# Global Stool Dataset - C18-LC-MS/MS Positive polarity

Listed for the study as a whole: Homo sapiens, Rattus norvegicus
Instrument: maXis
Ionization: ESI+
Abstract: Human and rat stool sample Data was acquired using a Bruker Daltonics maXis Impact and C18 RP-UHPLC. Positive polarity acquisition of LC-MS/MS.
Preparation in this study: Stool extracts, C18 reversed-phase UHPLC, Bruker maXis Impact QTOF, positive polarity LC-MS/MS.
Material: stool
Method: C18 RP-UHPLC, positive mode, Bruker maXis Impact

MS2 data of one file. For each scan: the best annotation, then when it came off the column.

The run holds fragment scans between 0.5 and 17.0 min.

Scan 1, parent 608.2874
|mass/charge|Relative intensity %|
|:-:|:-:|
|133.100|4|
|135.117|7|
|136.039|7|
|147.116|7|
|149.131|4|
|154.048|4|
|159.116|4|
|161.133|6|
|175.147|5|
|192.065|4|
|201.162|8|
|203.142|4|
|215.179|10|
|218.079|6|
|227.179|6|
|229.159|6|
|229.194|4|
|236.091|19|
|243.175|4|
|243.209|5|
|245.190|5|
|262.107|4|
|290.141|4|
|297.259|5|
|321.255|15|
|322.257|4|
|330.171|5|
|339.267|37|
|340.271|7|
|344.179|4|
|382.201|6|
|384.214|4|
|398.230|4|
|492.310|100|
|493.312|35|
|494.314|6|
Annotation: Ion C31H46NO9S+, likely [M+H]+ of C31H45NO9S; structure open. Eluted at 7.7 min.
Chance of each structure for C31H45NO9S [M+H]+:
  CC(CCC(=O)Nc1ccc(O)c(C(=O)O)c1)C1CCC2C3CCC4CC(OS(=O)(=O)O)CCC4(C)C3CC(O)C12C (in silico) (21%)
  none of these (79%)

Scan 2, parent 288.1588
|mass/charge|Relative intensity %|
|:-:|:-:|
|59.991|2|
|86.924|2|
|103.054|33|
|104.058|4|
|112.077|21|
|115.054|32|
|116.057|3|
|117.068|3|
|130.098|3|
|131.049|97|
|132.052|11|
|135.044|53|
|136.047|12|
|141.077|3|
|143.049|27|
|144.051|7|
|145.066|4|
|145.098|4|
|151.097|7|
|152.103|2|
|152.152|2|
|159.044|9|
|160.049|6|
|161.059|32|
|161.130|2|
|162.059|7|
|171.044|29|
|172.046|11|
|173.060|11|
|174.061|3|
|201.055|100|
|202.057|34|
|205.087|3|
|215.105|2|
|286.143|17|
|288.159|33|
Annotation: The ion is C17H22NO3+. Eluted at 7.5 min.

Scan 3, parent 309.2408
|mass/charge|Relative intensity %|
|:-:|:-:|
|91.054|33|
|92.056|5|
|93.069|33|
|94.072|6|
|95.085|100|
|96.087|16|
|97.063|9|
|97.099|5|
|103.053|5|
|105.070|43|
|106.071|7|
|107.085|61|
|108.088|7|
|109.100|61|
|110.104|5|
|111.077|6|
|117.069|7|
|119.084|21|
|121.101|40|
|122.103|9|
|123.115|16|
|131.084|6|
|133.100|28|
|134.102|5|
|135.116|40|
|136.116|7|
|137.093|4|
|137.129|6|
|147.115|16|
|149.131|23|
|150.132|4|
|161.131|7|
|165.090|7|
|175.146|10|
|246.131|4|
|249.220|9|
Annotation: The ion is C19H33O3+. Eluted at 9.1 min.

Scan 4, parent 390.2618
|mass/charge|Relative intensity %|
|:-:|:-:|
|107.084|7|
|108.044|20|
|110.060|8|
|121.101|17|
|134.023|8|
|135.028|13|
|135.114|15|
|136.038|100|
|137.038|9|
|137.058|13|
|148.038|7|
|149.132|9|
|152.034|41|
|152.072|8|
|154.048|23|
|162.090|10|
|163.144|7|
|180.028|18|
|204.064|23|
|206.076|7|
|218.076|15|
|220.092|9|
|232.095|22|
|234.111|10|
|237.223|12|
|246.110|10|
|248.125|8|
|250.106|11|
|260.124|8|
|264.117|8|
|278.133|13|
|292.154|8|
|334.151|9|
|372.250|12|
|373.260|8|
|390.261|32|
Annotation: Ion C23H36NO4+, likely [M+H]+ of C23H35NO4; structure open. Eluted at 9.3 min.

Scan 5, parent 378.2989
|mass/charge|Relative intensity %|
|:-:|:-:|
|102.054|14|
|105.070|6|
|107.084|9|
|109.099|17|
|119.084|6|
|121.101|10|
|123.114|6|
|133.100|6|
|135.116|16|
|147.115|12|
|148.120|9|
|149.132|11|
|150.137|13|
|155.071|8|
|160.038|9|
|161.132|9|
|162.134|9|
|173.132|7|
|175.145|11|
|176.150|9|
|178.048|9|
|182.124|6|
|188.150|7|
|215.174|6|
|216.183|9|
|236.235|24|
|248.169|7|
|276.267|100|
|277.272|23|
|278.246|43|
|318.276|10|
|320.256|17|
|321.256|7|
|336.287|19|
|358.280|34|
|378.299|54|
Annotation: The ion is C23H40NO3+. Eluted at 8.4 min.

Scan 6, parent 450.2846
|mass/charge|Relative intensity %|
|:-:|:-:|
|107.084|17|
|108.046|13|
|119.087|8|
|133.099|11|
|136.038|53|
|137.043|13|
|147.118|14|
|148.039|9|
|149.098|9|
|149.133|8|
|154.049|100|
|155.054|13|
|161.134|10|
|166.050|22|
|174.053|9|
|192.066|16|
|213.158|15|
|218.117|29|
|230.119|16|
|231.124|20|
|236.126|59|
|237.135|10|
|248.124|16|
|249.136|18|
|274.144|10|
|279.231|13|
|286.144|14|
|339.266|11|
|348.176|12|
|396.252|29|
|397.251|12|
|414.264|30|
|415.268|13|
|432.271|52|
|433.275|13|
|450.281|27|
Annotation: The ion is C25H40NO6+. Eluted at 7.6 min.

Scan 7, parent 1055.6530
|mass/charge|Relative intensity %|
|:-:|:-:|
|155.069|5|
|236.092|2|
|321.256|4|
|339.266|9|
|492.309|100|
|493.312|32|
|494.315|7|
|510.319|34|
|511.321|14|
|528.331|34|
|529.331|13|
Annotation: The ion is C62H91N2O12+. Eluted at 8.7 min.

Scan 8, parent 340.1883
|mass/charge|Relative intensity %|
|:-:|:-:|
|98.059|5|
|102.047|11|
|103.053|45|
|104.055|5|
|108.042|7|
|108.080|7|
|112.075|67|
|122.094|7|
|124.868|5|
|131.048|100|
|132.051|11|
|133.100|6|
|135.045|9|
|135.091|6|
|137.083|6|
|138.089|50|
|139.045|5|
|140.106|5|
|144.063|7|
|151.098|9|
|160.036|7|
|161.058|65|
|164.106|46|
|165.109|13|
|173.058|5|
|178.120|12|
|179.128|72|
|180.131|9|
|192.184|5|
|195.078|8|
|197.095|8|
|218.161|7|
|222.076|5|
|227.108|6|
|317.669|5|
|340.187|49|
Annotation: The ion is C21H26NO3+. Eluted at 9.2 min.

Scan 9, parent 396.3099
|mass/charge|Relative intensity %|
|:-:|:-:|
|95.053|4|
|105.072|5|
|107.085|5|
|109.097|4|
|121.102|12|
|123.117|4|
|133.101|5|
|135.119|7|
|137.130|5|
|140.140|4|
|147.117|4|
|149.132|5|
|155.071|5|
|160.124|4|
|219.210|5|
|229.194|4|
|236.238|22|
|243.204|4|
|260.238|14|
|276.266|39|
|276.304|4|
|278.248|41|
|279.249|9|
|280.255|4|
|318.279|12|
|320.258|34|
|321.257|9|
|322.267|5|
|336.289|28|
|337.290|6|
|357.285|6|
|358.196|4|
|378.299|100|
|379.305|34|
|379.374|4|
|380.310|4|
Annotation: The ion is C23H42NO4+. Eluted at 7.8 min.

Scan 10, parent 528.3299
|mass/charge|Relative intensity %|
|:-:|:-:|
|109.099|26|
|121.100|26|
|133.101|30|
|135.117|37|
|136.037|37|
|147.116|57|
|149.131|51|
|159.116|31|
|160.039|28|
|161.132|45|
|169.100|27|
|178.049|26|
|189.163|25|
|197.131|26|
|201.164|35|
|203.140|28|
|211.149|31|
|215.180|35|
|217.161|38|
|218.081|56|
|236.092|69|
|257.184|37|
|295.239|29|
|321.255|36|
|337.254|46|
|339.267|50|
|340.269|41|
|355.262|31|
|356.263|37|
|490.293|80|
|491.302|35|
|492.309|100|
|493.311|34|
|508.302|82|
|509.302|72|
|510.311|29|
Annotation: Ion C31H46NO6+, likely [M+H]+ of C31H45NO6; structure open. Eluted at 8.1 min.
Chance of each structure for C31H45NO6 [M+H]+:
  CC(CCC(=O)Nc1ccc(O)c(C(=O)O)c1)C1CCC2C3C(O)CC4CC(O)CCC4(C)C3CCC12C (16%)
  none of these (84%)

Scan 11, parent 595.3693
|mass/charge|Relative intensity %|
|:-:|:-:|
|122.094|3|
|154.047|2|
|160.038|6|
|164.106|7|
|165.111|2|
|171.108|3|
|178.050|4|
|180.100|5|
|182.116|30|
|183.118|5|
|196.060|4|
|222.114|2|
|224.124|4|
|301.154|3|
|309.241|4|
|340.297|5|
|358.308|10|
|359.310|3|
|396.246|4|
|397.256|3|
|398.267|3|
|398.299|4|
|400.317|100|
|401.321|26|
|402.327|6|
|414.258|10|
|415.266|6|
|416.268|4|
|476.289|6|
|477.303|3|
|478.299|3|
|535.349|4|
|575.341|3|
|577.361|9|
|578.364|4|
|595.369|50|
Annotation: Best formula C28H47FN8O5 as [M+H]+; not identified further. Eluted at 9.2 min.

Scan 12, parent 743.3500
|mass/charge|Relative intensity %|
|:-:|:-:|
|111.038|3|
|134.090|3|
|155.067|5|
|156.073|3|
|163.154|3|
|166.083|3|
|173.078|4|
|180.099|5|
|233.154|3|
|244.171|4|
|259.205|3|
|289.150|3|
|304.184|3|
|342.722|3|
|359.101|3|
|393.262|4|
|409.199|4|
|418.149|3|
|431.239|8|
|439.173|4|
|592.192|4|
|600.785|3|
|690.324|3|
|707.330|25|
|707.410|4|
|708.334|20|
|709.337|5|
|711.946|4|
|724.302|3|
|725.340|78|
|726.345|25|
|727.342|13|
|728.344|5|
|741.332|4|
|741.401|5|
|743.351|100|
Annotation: C40H50F3N2O8+ fits the precursor and fragments; [M+H]+ of C40H49F3N2O8. Structure not assigned. Eluted at 8.6 min.

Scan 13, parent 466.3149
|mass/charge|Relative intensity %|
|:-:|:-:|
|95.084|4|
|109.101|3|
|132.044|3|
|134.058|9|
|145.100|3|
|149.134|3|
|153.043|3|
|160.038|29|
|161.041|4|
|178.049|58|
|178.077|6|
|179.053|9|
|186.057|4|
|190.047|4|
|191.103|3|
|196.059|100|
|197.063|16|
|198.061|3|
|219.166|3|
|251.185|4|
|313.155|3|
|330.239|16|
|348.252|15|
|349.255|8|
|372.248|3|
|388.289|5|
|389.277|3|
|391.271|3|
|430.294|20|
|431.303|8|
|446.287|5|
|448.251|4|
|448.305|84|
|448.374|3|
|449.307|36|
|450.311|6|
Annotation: The ion is C26H44NO6+. Eluted at 8.0 min.

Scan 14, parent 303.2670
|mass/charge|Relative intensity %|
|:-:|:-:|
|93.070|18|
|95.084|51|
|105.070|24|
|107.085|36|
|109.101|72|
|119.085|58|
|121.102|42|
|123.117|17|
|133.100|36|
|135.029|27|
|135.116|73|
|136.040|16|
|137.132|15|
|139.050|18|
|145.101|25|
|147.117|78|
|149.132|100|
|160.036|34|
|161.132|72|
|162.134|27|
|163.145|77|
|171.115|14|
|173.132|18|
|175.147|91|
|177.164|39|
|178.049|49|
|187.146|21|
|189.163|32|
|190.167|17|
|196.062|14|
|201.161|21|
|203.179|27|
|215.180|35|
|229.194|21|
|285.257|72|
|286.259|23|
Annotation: The ion is C21H35O+. Eluted at 8.3 min.
Chance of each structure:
  pregnanediol, CC(O)C1CCC2C3CCC4CC(O)CCC4(C)C3CCC12C as [M+H-H2O]+ (11%)
  5alpha-Pregnan-20-one, CC(=O)C1CCC2C3CCC4CCCCC4(C)C3CCC12C as [M+H]+ (8%)
  CC12CCCCC1=CCC1C2CCC2(C)C(CCO)CCC12 as [M+H]+ (6%)
  3beta-Hydroxypregn-5-ene, CCC1CCC2C3CC=C4CC(O)CCC4(C)C3CCC12C as [M+H]+ (4%)
  none of these (71%)

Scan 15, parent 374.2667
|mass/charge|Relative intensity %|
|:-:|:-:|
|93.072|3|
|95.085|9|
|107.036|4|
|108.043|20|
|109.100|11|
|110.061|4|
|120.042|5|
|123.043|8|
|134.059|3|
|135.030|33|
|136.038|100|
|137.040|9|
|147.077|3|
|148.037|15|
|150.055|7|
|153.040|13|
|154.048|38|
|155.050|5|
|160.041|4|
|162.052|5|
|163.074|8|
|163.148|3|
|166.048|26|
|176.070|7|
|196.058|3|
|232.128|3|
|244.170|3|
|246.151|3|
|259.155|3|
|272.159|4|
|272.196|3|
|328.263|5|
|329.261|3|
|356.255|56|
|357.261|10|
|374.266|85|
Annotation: Ion C23H36NO3+, likely [M+H]+ of C23H35NO3; structure open. Likely class: Benzene and substituted derivatives. Eluted at 9.2 min.
Chance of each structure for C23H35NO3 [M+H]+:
  CCCCCC=CCC=CCCCCCCNc1cc(C(=O)O)ccc1O (in silico) (15%)
  none of these (85%)

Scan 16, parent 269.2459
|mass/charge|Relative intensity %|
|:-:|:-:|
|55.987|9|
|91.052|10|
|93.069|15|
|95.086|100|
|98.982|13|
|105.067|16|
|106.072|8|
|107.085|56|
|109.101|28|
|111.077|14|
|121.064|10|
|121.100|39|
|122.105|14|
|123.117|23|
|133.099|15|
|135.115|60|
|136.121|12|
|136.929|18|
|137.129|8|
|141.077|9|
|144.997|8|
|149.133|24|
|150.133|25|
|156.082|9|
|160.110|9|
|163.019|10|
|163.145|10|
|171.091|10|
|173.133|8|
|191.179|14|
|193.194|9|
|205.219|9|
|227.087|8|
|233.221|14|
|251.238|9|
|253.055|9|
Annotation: The ion is C17H33O2+. Eluted at 9.0 min.

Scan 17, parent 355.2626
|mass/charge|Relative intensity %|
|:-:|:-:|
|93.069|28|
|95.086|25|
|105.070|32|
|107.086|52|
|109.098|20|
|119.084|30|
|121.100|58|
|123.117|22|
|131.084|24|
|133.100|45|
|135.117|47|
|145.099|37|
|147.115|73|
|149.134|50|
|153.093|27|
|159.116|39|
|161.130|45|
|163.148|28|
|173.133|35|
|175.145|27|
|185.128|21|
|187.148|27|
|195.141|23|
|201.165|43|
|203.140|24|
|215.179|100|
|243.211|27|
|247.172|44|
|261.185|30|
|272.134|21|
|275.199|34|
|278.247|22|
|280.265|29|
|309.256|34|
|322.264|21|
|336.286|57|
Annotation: The ion is C24H35O2+. Likely class: Steroids and steroid derivatives. Possibly formed in the source. Eluted at 7.8 min.
